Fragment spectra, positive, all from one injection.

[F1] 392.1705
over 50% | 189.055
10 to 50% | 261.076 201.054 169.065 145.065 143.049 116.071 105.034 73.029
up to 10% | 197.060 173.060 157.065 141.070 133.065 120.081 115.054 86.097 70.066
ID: Ion formula C20H26NO7+; adduct and structure open. Elutes at 3.7 min.
Peak formulas, by exact mass: 261.076 C14H13O5+ | 201.054 C12H9O3+ | 197.060 C13H9O2+ | 189.055 C11H9O3+ | 173.060 C11H9O2+ | 169.065 C12H9O+ | 157.065 C11H9O+ | 145.065 C10H9O+ | 143.049 C10H7O+ | 141.070 C11H9+ | 133.065 C9H9O+ | 120.081 C8H10N+ | 116.071 C5H10NO2+ | 115.054 C9H7+ | 105.034 C7H5O+ | 86.097 C5H12N+ | 73.029 C3H5O2+ | 70.066 C4H8N+

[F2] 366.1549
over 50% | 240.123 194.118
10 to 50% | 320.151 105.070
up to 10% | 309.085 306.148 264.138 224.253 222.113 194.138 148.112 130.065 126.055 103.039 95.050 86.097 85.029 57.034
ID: Ion C18H24NO7+, likely [M+H]+ of C18H23NO7; structure open. Likely class: Carboxylic acids and derivatives. Elutes at 3.8 min.
Peak formulas, by exact mass: 320.151 C17H22NO5+ loss of CH2O2 | 240.123 C12H18NO4+ | 222.113 C12H16NO3+ | 194.118 C11H16NO2+ | 130.065 C9H8N+ | 105.070 C8H9+ | 103.039 C4H7O3+ | 86.097 C5H12N+

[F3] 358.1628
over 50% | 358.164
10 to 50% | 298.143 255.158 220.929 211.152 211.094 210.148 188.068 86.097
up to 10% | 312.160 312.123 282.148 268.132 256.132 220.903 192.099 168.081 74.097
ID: Ion C18H25NNaO5+, likely [M+Na]+ of C18H25NO5; structure open. Likely class: Carboxylic acids and derivatives. This ion alone may not settle the call. Elutes at 3.8 min.
Peak formulas, by exact mass: 358.164 precursor | 282.148 C16H21NNaO2+ loss of C2H4O3 | 268.132 C15H19NNaO2+ loss of C3H6O3 | 256.132 C14H19NNaO2+ | 211.094 C9H16NaO4+ | 210.148 C12H20NO2+ | 188.068 C9H11NNaO2+ | 168.081 C12H10N+ | 86.097 C5H12N+ | 74.097 C4H12N+

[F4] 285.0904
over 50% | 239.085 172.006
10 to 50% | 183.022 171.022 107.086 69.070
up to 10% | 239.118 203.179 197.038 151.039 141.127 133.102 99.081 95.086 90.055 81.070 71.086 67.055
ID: Ion C12H17N2O4S+, likely [M+H]+ of C12H16N2O4S; structure open. Likely class: Carboxylic acids and derivatives. Elutes at 3.8 min.
Peak formulas, by exact mass: 239.085 C11H15N2O2S+ loss of CH2O2 | 197.038 C8H9N2O2S+ loss of C4H8O2 | 183.022 C7H7N2O2S+ | 172.006 C6H6NO3S+ | 171.022 C6H7N2O2S+ | 141.127 C9H17O+ | 107.086 C8H11+ | 99.081 C6H11O+ | 95.086 C7H11+ | 90.055 C3H8NO2+ | 71.086 C5H11+ | 69.070 C5H9+ | 67.055 C5H7+

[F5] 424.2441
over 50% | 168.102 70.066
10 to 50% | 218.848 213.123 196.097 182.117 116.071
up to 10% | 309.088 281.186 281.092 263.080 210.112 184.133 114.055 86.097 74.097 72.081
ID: Ion C21H34N3O6+, likely [M+H]+ of C21H33N3O6; structure open. Elutes at 3.8 min.
Peak formulas, by exact mass: 281.186 C15H25N2O3+ | 213.123 C10H17N2O3+ | 210.112 C11H16NO3+ | 196.097 C10H14NO3+ | 182.117 C10H16NO2+ | 168.102 C9H14NO2+ | 116.071 C5H10NO2+ | 114.055 C5H8NO2+ | 86.097 C5H12N+ | 72.081 C4H10N+ | 70.066 C4H8N+

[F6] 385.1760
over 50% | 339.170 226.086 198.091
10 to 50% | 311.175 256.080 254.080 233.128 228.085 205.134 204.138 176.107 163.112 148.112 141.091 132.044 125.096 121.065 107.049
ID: Ion C21H25N2O5+, likely [M+H]+ of C21H24N2O5; structure open. Elutes at 3.8 min.
Peak formulas, by exact mass: 339.170 C20H23N2O3+ loss of CH2O2 | 311.175 C19H23N2O2+ loss of C2H2O3 | 233.128 C13H17N2O2+ | 226.086 C14H12NO2+ | 205.134 C12H17N2O+ | 204.138 C13H18NO+ | 198.091 C13H12NO+ | 176.107 C11H14NO+ | 163.112 C11H15O+ | 148.112 C10H14N+ | 141.091 C8H13O2+ | 132.044 C8H6NO+ | 125.096 C8H13O+ | 121.065 C8H9O+ | 107.049 C7H7O+

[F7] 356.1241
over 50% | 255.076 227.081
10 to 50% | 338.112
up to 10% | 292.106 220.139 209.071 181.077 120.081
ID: Ion C18H18N3O5+, likely [M+H]+ of C18H17N3O5; structure open. Elutes at 3.8 min.
Peak formulas, by exact mass: 255.076 C14H11N2O3+ | 227.081 C13H11N2O2+ | 181.077 C12H9N2+ | 120.081 C8H10N+
Chance of each structure for C18H17N3O5 [M+H]+: CC(=O)c1nc(C(=O)NC(C(=O)O)C(C)O)cc2c1[nH]c1ccccc12 (in silico) 0.21 | not listed 0.79

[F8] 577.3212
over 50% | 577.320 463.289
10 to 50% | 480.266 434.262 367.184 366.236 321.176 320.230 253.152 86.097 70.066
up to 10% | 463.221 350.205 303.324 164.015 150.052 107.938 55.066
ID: Ion C27H46N4NaO8+, likely [M+Na]+ of C27H46N4O8; structure open. Likely class: Carboxylic acids and derivatives. This ion alone may not settle the call. Elutes at 3.9 min.
Peak formulas, by exact mass: 577.320 precursor | 463.289 C22H40N4NaO5+ | 434.262 C21H37N3NaO5+ | 367.184 C13H27N4O8+ | 366.236 C17H33N3NaO4+ | 350.205 C16H29N3NaO4+ | 321.176 C10H26N4NaO6+ | 86.097 C5H12N+ | 70.066 C4H8N+

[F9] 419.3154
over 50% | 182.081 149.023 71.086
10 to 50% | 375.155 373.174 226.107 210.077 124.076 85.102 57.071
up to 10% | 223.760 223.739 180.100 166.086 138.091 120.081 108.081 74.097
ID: Ion C26H43O4+, likely [M+H]+ of C26H42O4; structure open. Likely class: Benzene and substituted derivatives. Elutes at 3.9 min.
Peak formulas, by exact mass: 149.023 C8H5O3+ | 85.102 C6H13+ | 71.086 C5H11+ | 57.071 C4H9+
Chance of each structure for C26H42O4 [M+H]+: Maxacalcitol, C=C1C(=CC=C2CCCC3(C)C2CCC3C(C)OCCC(C)(C)O)CC(O)CC1O 0.39 | Diisononyl phthalate, CC(C)CCCCCCOC(=O)c1ccccc1C(=O)OCCCCCCC(C)C 0.12 | Octyl decyl phthalate, CCCCCCCCCCOC(=O)c1ccccc1C(=O)OCCCCCCCC 0.07 | Dinonyl phthalate, CCCCCCCCCOC(=O)c1ccccc1C(=O)OCCCCCCCCC 0.04 | not listed 0.38

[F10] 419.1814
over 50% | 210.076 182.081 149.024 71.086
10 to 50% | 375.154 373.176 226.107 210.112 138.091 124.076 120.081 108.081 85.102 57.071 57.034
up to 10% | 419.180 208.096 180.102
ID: Ion C21H27N2O7+; neutral C21H26N2O7, RDBE 10; structure open. Elutes at 3.9 min.
Peak formulas, by exact mass: 419.180 precursor | 373.176 C20H25N2O5+ loss of CH2O2 | 226.107 C11H16NO4+ | 210.112 C11H16NO3+ | 210.076 C10H12NO4+ | 208.096 C11H14NO3+ | 182.081 C9H12NO3+ | 180.102 C10H14NO2+ | 149.024 C8H5O3+ | 138.091 C8H12NO+ | 124.076 C7H10NO+ | 120.081 C8H10N+ | 108.081 C7H10N+ | 85.102 C6H13+ | 71.086 C5H11+ | 57.071 C4H9+ | 57.034 C3H5O+

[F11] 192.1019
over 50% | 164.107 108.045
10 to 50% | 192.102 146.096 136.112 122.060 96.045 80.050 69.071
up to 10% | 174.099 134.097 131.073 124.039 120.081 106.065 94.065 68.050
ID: Ion formula C11H14NO2+; adduct and structure open. Elutes at 3.9 min.
Peak formulas, by exact mass: 192.102 precursor | 164.107 C10H14NO+ loss of CO | 146.096 C10H12N+ loss of CH2O2 | 136.112 C9H14N+ loss of C2O2 | 122.060 C7H8NO+ loss of C4H6O | 108.045 C6H6NO+ loss of C5H8O | 106.065 C7H8N+ loss of C4H6O2 | 96.045 C5H6NO+ loss of C6H8O | 80.050 C5H6N+ | 69.071 C5H9+ | 68.050 C4H6N+

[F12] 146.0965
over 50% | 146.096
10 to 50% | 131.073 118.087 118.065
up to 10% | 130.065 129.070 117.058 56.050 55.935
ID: Ion formula C10H12N+; adduct and structure open. Possibly formed in the source. Elutes at 3.9 min.
Peak formulas, by exact mass: 146.096 precursor | 131.073 C9H9N+• | 130.065 C9H8N+ loss of CH4 | 129.070 C10H9+ loss of NH3 | 118.065 C8H8N+ loss of C2H4 | 117.058 C8H7N+• | 56.050 C3H6N+ loss of C7H6

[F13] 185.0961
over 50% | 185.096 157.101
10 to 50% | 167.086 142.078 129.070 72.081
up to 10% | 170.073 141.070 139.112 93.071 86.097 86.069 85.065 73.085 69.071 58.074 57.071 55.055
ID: Ion formula C13H13O+; adduct and structure open. Elutes at 3.9 min.
Peak formulas, by exact mass: 185.096 precursor | 170.073 C12H10O+• | 167.086 C13H11+ loss of H2O | 157.101 C12H13+ loss of CO | 142.078 C11H10+• | 129.070 C10H9+ loss of C3H4O | 85.065 C5H9O+ | 69.071 C5H9+ | 55.055 C4H7+

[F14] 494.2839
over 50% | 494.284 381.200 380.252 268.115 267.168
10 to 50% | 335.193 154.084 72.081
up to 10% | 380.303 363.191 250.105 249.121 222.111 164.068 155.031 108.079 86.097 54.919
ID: Ion C23H41N3NaO7+, likely [M+Na]+ of C23H41N3O7; structure open. Likely class: Carboxylic acids and derivatives. Elutes at 3.9 min.
Peak formulas, by exact mass: 494.284 precursor | 381.200 C17H30N2NaO6+ | 380.252 C18H35N3NaO4+ | 363.191 C17H28N2NaO5+ | 267.168 C12H24N2NaO3+ | 250.105 C11H17NNaO4+ | 249.121 C11H18N2NaO3+ | 164.068 C7H11NNaO2+ | 155.031 C5H8NaO4+ | 154.084 C6H13NNaO2+ | 108.079 C5H11NNa+ | 86.097 C5H12N+ | 72.081 C4H10N+

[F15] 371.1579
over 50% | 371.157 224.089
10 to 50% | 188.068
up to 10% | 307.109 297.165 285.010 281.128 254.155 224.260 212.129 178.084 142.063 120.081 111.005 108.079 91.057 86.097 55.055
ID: Ion C18H24N2NaO5+, likely [M+Na]+ of C18H24N2O5; structure open. Likely class: Carboxylic acids and derivatives. Elutes at 3.9 min.
Peak formulas, by exact mass: 371.157 precursor | 254.155 C17H20NO+ | 224.089 C9H15NNaO4+ | 188.068 C9H11NNaO2+ | 178.084 C8H13NNaO2+ | 142.063 C8H9NNa+ | 111.005 C3H4NaO3+ | 108.079 C5H11NNa+ | 86.097 C5H12N+

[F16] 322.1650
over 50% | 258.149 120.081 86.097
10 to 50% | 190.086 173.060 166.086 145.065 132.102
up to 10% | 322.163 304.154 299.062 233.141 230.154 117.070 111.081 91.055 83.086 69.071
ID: Ion C17H24NO5+, likely [M+H]+ of C17H23NO5; structure open. Likely class: Carboxylic acids and derivatives. Elutes at 4.0 min.
Peak formulas, by exact mass: 322.163 precursor | 258.149 C16H20NO2+ loss of CH2O2 + H2O | 230.154 C15H20NO+ loss of C2H4O4 | 190.086 C11H12NO2+ | 173.060 C11H9O2+ | 166.086 C9H12NO2+ | 145.065 C10H9O+ | 132.102 C6H14NO2+ | 120.081 C8H10N+ | 117.070 C9H9+ | 111.081 C7H11O+ | 91.055 C7H7+ | 86.097 C5H12N+ | 83.086 C6H11+ | 69.071 C5H9+
Chance of each structure for C17H23NO5 [M+H]+: CCC(C)C(NC(=O)CC(Cc1ccccc1)C(=O)O)C(=O)O (in silico) 0.12 | CCC(C)C(NC(=O)C(CC(=O)O)Cc1ccccc1)C(=O)O (in silico) 0.06 | not listed 0.82

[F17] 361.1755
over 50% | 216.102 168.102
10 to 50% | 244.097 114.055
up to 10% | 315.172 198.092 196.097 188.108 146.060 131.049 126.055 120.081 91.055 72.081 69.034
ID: C19H25N2O5+ fits the precursor and fragments; [M+H]+ of C19H24N2O5. Structure not assigned. Elutes at 4.0 min.
Peak formulas, by exact mass: 244.097 C14H14NO3+ | 216.102 C13H14NO2+ | 198.092 C13H12NO+ | 196.097 C10H14NO3+ | 168.102 C9H14NO2+ | 120.081 C8H10N+ | 114.055 C5H8NO2+ | 72.081 C4H10N+

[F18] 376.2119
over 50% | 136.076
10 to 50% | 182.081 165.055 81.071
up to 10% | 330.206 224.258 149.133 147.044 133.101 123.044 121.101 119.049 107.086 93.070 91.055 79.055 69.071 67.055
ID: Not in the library, but it fragments like FA 10:1 amide of tyrosine offset by +42.0106 = +C2H2O. So [M+H]+ of C21H29NO5. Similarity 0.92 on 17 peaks. Elutes at 4.0 min.
Peak formulas, by exact mass: 182.081 C9H12NO3+ | 165.055 C9H9O3+ | 147.044 C9H7O2+ | 136.076 C8H10NO+ | 123.044 C7H7O2+ | 119.049 C8H7O+ | 107.086 C8H11+ | 93.070 C7H9+ | 91.055 C7H7+ | 81.071 C6H9+ | 79.055 C6H7+ | 69.071 C5H9+ | 67.055 C5H7+

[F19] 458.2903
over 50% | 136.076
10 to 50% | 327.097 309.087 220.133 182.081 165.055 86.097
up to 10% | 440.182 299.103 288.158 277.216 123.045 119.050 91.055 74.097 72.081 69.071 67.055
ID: Ion C27H40NO5+, likely [M+H]+ of C27H39NO5; structure open. Likely class: Carboxylic acids and derivatives. Elutes at 4.0 min.
Peak formulas, by exact mass: 277.216 C18H29O2+ | 182.081 C9H12NO3+ | 165.055 C9H9O3+ | 136.076 C8H10NO+ | 123.045 C7H7O2+ | 119.050 C8H7O+ | 91.055 C7H7+ | 86.097 C5H12N+ | 74.097 C4H12N+ | 72.081 C4H10N+ | 69.071 C5H9+ | 67.055 C5H7+

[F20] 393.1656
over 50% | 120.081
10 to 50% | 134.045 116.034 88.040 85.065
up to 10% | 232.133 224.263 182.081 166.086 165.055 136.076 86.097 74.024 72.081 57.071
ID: Ion C19H25N2O7+, likely [M+H]+ of C19H24N2O7; structure open. Likely class: Carboxylic acids and derivatives. Elutes at 4.1 min.
Peak formulas, by exact mass: 165.055 C9H9O3+ | 136.076 C8H10NO+ | 134.045 C4H8NO4+ | 120.081 C8H10N+ | 116.034 C4H6NO3+ | 88.040 C3H6NO2+ | 86.097 C5H12N+ | 85.065 C5H9O+ | 74.024 C2H4NO2+ | 57.071 C4H9+

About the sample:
Organisms in the study include: Botrytis cinerea, Bacillus subtilis
Mass spectrometer: Q Exactive HF
Run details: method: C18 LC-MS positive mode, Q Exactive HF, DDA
Study: Botrytis-Bacillus - Interaction
